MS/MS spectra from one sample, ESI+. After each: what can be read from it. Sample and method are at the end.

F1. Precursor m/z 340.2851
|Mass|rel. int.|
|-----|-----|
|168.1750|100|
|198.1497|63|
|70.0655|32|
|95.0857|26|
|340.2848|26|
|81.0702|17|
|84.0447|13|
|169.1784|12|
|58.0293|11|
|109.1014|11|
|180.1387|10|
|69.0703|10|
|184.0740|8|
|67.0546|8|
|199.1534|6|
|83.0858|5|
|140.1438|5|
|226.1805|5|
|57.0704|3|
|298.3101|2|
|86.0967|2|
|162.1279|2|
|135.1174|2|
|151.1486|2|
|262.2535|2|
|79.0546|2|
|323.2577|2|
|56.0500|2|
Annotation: Ion formula C20H38NO3+; adduct and structure open. Estimated probability 0.99. Retention 5.8 min.

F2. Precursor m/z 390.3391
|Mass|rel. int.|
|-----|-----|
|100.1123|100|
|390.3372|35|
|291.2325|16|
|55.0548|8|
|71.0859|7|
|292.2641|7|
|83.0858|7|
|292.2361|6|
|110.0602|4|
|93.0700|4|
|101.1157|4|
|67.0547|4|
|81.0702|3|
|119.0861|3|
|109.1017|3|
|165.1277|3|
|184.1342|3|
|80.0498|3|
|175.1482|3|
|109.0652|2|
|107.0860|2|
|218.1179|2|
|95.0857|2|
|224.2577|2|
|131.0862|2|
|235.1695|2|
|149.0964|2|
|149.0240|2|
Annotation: Peaks explained: 292.2641 C19H34NO+, 291.2325 C19H31O2+, 100.1123 C6H14N+, 83.0858 C6H11+, 71.0859 C5H11+, 55.0548 C4H7+. Ion formula C25H44NO2+; adduct and structure open. Estimated probability 0.99. Retention 5.8 min.

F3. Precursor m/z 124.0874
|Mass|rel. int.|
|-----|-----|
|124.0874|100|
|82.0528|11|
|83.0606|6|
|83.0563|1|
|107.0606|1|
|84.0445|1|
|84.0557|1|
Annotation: Ion formula C6H10N3+; adduct and structure open. Estimated probability 0.99. Retention 5.8 min.

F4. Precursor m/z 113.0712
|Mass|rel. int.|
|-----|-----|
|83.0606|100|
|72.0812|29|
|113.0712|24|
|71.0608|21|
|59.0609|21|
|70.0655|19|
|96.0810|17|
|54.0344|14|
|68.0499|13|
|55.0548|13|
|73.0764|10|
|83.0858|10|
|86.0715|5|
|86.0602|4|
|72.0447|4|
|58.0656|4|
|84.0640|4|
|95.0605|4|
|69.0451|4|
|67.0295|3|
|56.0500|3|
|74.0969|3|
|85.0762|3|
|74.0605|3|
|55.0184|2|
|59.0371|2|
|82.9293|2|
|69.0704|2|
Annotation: Assigned ions: 83.0606 C4H7N2+, 71.0608 C3H7N2+, 59.0609 C2H7N2+. Ion formula C5H9N2O+; adduct and structure open. Estimated probability 1.00. Retention 5.8 min.

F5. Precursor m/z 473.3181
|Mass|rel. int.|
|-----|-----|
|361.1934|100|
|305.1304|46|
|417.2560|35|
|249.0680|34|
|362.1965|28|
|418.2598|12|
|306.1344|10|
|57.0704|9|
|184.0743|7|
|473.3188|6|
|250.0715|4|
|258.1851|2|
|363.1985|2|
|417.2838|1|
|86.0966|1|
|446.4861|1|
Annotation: Ion C29H46O3P+, likely [M+H]+ of C29H45O3P; structure open. Class: Benzene and substituted derivatives. Estimated probability 0.94. Retention 6.0 min.
Possible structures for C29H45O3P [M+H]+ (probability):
- CC(C)(C)c1ccc(OP(C)(=O)Oc2ccc(C(C)(C)C)cc2C(C)(C)C)c(C(C)(C)C)c1 (25%)
- bis(2,4-ditert-butylphenyl) methyl phosphite, COP(Oc1ccc(C(C)(C)C)cc1C(C)(C)C)Oc1ccc(C(C)(C)C)cc1C(C)(C)C (14%)
- Cc1cc(C(C)(C)C)c(OP(O)Oc2ccc(C(C)(C)C)cc2C(C)(C)C)c(C(C)(C)C)c1 (11%)
- none of these (50%)

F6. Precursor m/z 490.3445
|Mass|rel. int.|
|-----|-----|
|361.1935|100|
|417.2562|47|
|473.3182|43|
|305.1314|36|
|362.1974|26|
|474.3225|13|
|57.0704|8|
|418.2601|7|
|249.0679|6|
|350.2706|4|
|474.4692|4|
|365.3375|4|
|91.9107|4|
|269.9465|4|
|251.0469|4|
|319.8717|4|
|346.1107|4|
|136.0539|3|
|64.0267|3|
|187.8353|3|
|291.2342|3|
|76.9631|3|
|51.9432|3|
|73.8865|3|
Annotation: Ion formula C29H49NO3P+; adduct and structure open. Another ion of the same compound would help confirm this. Estimated probability 0.92. Retention 6.0 min.

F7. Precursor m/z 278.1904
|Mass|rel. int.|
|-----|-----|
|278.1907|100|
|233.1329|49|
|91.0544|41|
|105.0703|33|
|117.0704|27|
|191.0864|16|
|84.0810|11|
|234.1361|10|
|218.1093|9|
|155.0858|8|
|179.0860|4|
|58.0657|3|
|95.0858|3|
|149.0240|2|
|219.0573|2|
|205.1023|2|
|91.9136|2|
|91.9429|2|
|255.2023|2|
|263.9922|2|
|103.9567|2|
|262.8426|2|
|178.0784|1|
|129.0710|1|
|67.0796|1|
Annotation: Main product ions: 233.1329 C18H17+, 191.0864 C15H11+, 117.0704 C9H9+, 105.0703 C8H9+, 91.0544 C7H7+, 84.0810 C5H10N+. Ion formula C20H24N+; adduct and structure open. Class: Dibenzocycloheptenes. Estimated probability 1.00. Retention 6.0 min.

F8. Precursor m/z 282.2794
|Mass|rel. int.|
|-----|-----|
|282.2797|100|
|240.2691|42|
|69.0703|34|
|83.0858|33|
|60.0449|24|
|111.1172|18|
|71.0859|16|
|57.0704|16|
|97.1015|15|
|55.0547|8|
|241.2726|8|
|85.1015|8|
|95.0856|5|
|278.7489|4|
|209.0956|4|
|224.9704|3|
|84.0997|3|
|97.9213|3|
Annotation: Peaks explained: 240.2691 C16H34N+, 83.0858 C6H11+, 69.0703 C5H9+, 60.0449 C2H6NO+. Ion formula C18H36NO+; adduct and structure open. Estimated probability 1.00. Retention 6.0 min.
Possible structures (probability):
- N-[(E)-hexadec-2-enyl]acetamide, CCCCCCCCCCCCCC=CCNC(C)=O as [M+H]+ (44%)
- N-[(2S,3R)-3-hydroxyhexadecan-2-yl]acetamide, CCCCCCCCCCCCCC(O)C(C)NC(C)=O as [M+H-H2O]+ (8%)
- none of these (48%)

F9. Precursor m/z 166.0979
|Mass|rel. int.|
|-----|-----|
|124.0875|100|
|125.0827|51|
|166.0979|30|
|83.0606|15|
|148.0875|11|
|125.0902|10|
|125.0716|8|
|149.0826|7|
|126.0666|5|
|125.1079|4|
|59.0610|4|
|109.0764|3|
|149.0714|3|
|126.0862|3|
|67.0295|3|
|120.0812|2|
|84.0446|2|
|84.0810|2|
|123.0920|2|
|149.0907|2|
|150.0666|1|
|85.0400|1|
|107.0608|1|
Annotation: Fragments: 148.0875 C8H10N3+, 124.0875 C6H10N3+, 83.0606 C4H7N2+. Ion C8H12N3O+, likely [M+H]+ of C8H11N3O; structure open. Estimated probability 0.89. Retention 6.0 min.
Possible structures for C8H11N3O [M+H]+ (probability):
- N-(2,5-dimethylpyrimidin-4-yl)acetamide, CC(=O)Nc1nc(C)ncc1C (in silico) (9%)
- CC(=O)Nc1cnc(C)nc1C (in silico) (4%)
- CC(=O)Nc1nc(C)cnc1C (in silico) (4%)
- none of these (83%)

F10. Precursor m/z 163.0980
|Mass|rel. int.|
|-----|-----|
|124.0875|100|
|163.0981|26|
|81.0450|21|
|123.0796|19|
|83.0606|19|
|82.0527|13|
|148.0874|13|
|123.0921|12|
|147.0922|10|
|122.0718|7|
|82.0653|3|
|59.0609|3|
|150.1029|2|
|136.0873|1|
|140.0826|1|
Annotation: Ion formula C8H11N4+; adduct and structure open. Estimated probability 0.94. Retention 6.1 min.

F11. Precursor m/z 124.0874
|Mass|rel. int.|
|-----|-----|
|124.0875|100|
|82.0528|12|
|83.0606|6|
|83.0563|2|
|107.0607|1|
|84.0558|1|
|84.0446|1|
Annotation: Main product ions: 107.0607 C6H7N2+, 83.0606 C4H7N2+. Ion formula C6H10N3+; adduct and structure open. Estimated probability 0.99. Retention 6.2 min.

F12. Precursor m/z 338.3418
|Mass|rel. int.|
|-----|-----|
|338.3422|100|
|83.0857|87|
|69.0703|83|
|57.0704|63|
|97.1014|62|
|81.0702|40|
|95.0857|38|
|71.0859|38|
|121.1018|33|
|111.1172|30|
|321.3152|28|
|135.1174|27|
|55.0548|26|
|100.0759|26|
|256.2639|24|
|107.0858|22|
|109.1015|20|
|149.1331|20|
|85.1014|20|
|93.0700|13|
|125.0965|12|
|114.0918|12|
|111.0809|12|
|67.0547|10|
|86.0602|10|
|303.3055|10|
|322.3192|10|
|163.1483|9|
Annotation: Lipid FA 22:1 amide (C22H43NO, [M+H]+), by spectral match. Compound class: fatty acid amide. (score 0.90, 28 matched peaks). Retention 6.2 min.

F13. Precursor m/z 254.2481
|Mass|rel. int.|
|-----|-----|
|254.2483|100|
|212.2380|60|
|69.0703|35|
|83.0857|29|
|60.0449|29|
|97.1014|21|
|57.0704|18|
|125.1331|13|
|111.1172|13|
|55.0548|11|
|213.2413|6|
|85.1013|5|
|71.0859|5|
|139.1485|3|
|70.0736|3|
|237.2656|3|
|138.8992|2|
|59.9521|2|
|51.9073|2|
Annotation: Ion formula C16H32NO+; adduct and structure open. Estimated probability 1.00. Retention 6.2 min.

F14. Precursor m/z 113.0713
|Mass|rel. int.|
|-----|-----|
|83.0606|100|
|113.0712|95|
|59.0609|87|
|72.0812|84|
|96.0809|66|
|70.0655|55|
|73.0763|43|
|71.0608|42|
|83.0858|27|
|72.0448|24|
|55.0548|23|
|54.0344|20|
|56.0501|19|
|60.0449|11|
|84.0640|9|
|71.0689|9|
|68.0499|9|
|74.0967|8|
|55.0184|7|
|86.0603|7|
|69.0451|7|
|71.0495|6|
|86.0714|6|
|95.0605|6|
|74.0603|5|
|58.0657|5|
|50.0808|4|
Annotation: Ion formula C5H9N2O+; adduct and structure open. Estimated probability 1.00. Retention 6.3 min.

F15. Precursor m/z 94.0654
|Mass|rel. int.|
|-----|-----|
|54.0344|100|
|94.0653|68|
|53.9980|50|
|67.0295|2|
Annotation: Ion C6H8N+, likely [M+H]+ of C6H7N; structure open. Estimated probability 0.91. Retention 6.3 min.

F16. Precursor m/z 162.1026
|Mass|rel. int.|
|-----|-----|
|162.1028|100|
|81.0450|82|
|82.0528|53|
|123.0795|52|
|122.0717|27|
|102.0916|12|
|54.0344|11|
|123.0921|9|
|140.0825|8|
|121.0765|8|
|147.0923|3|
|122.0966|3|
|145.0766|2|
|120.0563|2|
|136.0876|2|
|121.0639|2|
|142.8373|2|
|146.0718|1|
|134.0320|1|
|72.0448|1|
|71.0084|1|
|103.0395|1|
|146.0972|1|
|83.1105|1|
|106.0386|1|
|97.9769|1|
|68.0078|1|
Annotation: Main product ions: 122.0717 C6H8N3+, 81.0450 C4H5N2+. Ion formula C9H12N3+; adduct and structure open. Estimated probability 0.98. Retention 6.5 min.

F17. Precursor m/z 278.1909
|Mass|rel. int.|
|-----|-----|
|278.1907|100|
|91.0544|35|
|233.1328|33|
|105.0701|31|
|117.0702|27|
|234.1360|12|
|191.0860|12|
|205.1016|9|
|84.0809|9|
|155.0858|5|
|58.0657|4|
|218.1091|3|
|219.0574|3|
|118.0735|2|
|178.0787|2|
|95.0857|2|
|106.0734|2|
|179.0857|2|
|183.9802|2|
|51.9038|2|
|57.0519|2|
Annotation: Assigned ions: 233.1328 C18H17+, 117.0702 C9H9+, 105.0701 C8H9+, 91.0544 C7H7+. Ion formula C20H24N+; adduct and structure open. Class: Dibenzocycloheptenes. Estimated probability 1.00. Retention 6.6 min.

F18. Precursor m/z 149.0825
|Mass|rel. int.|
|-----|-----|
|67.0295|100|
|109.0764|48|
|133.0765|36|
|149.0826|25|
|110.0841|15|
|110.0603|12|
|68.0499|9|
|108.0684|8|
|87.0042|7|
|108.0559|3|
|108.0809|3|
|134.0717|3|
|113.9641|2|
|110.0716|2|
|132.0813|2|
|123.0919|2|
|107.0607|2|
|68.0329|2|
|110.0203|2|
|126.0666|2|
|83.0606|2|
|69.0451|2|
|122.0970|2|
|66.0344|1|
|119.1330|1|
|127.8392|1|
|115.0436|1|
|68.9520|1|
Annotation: Assigned ions: 109.0764 C6H9N2+, 67.0295 C3H3N2+. Ion formula C7H9N4+; adduct and structure open. Estimated probability 0.99. Retention 6.6 min.
Possible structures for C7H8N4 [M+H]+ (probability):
- (2,6-dimethylpyrimidin-4-yl)cyanamide, Cc1cc(NC#N)nc(C)n1 (7%)
- 5,7-dimethyl-[1,2,4]triazolo[1,5-a]pyrimidine, Cc1cc(C)n2ncnc2n1 (3%)
- none of these (90%)

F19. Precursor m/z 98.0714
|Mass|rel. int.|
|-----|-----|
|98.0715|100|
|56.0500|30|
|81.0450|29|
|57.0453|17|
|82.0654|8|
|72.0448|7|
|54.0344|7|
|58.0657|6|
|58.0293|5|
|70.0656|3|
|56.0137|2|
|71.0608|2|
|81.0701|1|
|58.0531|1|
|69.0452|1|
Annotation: Fragment formulas: 81.0450 C4H5N2+, 71.0608 C3H7N2+, 58.0657 C3H8N+, 57.0453 C2H5N2+, 56.0500 C3H6N+, 54.0344 C3H4N+. Ion formula C4H8N3+; adduct and structure open. Estimated probability 1.00. Retention 6.6 min.

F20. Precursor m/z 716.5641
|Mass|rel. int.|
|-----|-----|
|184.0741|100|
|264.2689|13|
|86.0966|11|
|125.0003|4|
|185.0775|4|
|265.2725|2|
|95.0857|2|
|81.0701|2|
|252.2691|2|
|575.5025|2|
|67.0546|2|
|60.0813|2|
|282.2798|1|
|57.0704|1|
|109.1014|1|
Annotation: Lipid: PC O-32:2 (C40H78NO7P, [M+H]+). Retention 6.7 min.

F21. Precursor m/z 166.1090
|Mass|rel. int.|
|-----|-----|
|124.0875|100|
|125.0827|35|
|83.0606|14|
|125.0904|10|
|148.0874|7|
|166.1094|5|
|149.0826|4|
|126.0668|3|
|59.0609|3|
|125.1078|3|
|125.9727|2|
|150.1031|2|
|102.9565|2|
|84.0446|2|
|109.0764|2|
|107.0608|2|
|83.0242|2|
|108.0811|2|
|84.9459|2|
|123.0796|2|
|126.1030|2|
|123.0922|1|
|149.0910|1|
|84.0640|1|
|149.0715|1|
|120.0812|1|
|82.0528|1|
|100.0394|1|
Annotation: Ion formula C7H12N5+; adduct and structure open. Estimated probability 1.00. Retention 6.7 min.

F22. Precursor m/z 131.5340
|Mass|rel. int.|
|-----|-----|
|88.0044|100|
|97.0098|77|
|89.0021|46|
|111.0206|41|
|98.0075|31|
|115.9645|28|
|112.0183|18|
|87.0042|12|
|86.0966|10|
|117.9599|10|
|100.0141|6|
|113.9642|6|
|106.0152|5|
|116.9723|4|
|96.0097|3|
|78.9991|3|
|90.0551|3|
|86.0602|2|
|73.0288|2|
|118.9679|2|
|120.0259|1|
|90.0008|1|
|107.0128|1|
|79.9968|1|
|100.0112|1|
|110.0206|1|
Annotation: No annotation. Retention 6.8 min.

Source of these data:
Organism or sample type: Mus musculus
Instrument: Q Exactive
Preparation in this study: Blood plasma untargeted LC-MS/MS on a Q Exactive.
Time: 10 weeks
Material: blood plasma
Study: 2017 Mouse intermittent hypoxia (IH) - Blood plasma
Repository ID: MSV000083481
